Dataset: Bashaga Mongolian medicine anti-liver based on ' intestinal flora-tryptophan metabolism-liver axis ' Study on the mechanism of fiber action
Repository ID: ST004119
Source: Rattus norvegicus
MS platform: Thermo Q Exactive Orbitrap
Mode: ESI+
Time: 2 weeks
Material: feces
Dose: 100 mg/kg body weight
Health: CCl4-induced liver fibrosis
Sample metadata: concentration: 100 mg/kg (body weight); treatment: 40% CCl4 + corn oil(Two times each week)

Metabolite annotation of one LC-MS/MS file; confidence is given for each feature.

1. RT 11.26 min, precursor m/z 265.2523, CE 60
55.055,1.00 C4H7+
69.071,0.63 C5H9+
67.055,0.48 C5H7+
81.071,0.43 C6H9+
79.055,0.34 C6H7+
95.086,0.33 C7H11+
93.070,0.26 C7H9+
83.086,0.23 C6H11+
57.071,0.20 C4H9+
97.102,0.20 C7H13+
121.101,0.18 C9H13+
107.086,0.16 C8H11+
265.252,0.16 C18H33O+ precursor
135.117,0.13 C10H15+
109.102,0.11 C8H13+
247.242,0.11
91.055,0.10 C7H7+
149.132,0.09 C11H17+
97.065,0.08 C6H9O+
53.039,0.06 C4H5+
95.050,0.06 C6H7O+
71.086,0.05 C5H11+
Annotation?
Likely formula C18H34O2 ([M+H-H2O]+, ion C18H33O+). Class: Fatty Acyls. Confidence 0.92.

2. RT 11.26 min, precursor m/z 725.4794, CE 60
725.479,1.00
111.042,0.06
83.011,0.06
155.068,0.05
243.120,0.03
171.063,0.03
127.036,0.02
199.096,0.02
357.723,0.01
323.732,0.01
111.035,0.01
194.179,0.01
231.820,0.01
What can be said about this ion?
Unassigned.

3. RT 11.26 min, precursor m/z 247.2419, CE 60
79.055,1.00 C6H7+
93.070,0.83 C7H9+
67.055,0.74 C5H7+
81.071,0.63 C6H9+
107.086,0.43 C8H11+
121.101,0.43 C9H13+
55.055,0.41 C4H7+
91.055,0.40 C7H7+
95.086,0.38 C7H11+
135.117,0.37 C10H15+
247.242,0.32 C18H31+ precursor
149.133,0.23 C11H17+ loss of C7H14
69.071,0.20 C5H9+
95.050,0.20
109.101,0.13 C8H13+
57.071,0.11 C4H9+
105.070,0.09 C8H9+
53.039,0.08 C4H5+
83.086,0.07 C6H11+
163.148,0.07 C12H19+ loss of C6H12
124.087,0.06
What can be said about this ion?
Ion formula C18H31+; adduct and structure open. Confidence 0.99.
Candidates, with the chance of each: octadeca-3,6,9,12-tetraene, CCC=CCC=CCC=CCC=CCCCCC as [M+H]+ 19%; octadeca-7,9,12-trien-6-ol, CCCCCC=CCC=CC=CC(O)CCCCC as [M+H-H2O]+ 7%; none of these 74%

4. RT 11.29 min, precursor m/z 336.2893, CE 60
72.045,1.00 C3H6NO+
55.055,0.26 C4H7+
81.071,0.21 C6H9+
238.216,0.21
291.232,0.20 C19H31O2+ loss of C2H7N
67.055,0.20 C5H7+
95.086,0.18 C7H11+
71.086,0.17 C5H11+
165.128,0.16 C11H17O+
93.070,0.16 C7H9+
79.055,0.15 C6H7+
69.071,0.14 C5H9+
336.289,0.14 C21H38NO2+ precursor
91.055,0.13 C7H7+
109.065,0.13 C7H9O+
95.050,0.11 C6H7O+
99.081,0.08 C6H11O+
114.092,0.08 C6H12NO+
107.086,0.04 C8H11+
100.076,0.04 C5H10NO+
What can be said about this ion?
Ion formula C21H38NO2+; adduct and structure open. Confidence 0.96.

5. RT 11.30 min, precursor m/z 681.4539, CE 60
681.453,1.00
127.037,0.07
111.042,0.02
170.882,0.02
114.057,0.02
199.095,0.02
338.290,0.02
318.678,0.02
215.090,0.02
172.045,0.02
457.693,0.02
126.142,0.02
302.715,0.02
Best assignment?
No annotation.

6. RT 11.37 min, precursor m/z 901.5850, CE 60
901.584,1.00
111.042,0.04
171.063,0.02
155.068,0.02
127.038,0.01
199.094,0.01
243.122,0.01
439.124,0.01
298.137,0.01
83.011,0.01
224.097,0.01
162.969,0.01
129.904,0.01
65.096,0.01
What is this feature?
No confident match or formula.

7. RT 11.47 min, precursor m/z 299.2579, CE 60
57.071,1.00 C4H9+
81.071,0.47 C6H9+
71.086,0.46 C5H11+
67.055,0.42 C5H7+
55.055,0.34 C4H7+
69.071,0.23 C5H9+
95.086,0.22 C7H11+
141.128,0.16 C9H17O+
79.055,0.15 C6H7+
83.086,0.15 C6H11+
109.102,0.08 C8H13+
123.117,0.06 C9H15+
97.101,0.05 C7H13+
107.086,0.05 C8H11+
171.117,0.05
186.222,0.05
93.071,0.04 C7H9+
91.055,0.04 C7H7+
What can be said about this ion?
Ion formula C18H35O3+; adduct and structure open. Confidence 1.00.

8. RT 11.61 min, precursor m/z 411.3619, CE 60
95.086,1.00 C7H11+
81.071,0.80 C6H9+
67.055,0.76 C5H7+
105.070,0.69 C8H9+
93.070,0.59 C7H9+
91.055,0.58 C7H7+
109.101,0.58 C8H13+
119.086,0.57 C9H11+
107.086,0.51 C8H11+
55.055,0.48 C4H7+
79.055,0.44 C6H7+
121.101,0.40 C9H13+
133.101,0.39 C10H13+
69.071,0.32 C5H9+
203.180,0.25 C15H23+
135.117,0.25 C10H15+
147.117,0.21 C11H15+
175.148,0.21
161.133,0.19 C12H17+
145.101,0.18 C11H13+
123.117,0.17 C9H15+
131.085,0.17 C10H11+
Identity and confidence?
Ion formula C29H47O+; adduct and structure open. Confidence 1.00.

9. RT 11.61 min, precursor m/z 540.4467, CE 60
89.060,1.00
57.071,0.68 C4H9+
71.086,0.36 C5H11+
133.086,0.33
85.102,0.18 C6H13+
55.055,0.10 C4H7+
73.065,0.06 C4H9O+
87.045,0.05 C4H7O2+
69.071,0.05 C5H9+
81.071,0.04 C6H9+
What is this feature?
Likely formula C28H58O8 ([M+NH4]+, ion C28H62NO8+). Class: Organooxygen compounds. Confidence 0.97.
Candidates for C28H58O8 [M+NH4]+, with the chance of each: CCCCCCCCCCCCCCOCCOCCOCCOCCOCCOCCOCCO 48%; none of these 52%

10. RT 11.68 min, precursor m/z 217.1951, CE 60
105.070,1.00 C8H9+
119.086,0.81 C9H11+ loss of C7H14
67.055,0.72 C5H7+
217.195,0.67 C16H25+ precursor
95.086,0.64 C7H11+
81.071,0.64 C6H9+
91.055,0.59 C7H7+
109.102,0.54 C8H13+
107.086,0.50 C8H11+
55.055,0.47 C4H7+
133.101,0.45 C10H13+ loss of C6H12
79.055,0.43 C6H7+
161.132,0.40 C12H17+ loss of C4H8
69.071,0.39 C5H9+
93.070,0.38 C7H9+
121.101,0.35 C9H13+ loss of C7H12
147.117,0.28 C11H15+ loss of C5H10
123.117,0.19 C9H15+ loss of C7H10
175.149,0.13 C13H19+ loss of C3H6
95.050,0.13
117.070,0.12 C9H9+
135.117,0.10 C10H15+ loss of C6H10
What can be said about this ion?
Ion formula C16H25+; adduct and structure open. Confidence 0.99.

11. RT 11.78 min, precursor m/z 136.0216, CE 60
136.022,1.00 C7H6NS+ precursor
109.011,0.21 C6H5S+ loss of HCN
65.039,0.04 C5H5+ loss of C2HNS
95.050,0.03
91.055,0.03
53.039,0.01
What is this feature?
Ion formula C7H6NS+; adduct and structure open. Class: Benzothiazoles. Confidence 1.00.

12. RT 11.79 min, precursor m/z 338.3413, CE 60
55.055,1.00 C4H7+
57.071,0.78 C4H9+
69.071,0.69 C5H9+
83.086,0.49 C6H11+
67.055,0.32 C5H7+
81.070,0.32 C6H9+
97.102,0.31 C7H13+
95.086,0.25 C7H11+
93.070,0.23 C7H9+
71.086,0.22 C5H11+
79.055,0.18 C6H7+
109.101,0.14 C8H13+
121.101,0.14 C9H13+
135.117,0.13 C10H15+
97.065,0.13 C6H9O+
149.132,0.12 C11H17+
338.341,0.12 C22H44NO+ precursor
55.019,0.12 C3H3O+
111.081,0.12 C7H11O+
111.117,0.12 C8H15+
100.076,0.07 C5H10NO+
114.092,0.07 C6H12NO+
Annotation?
Ion formula C22H44NO+; adduct and structure open. Class: Fatty Acyls. Confidence 1.00.
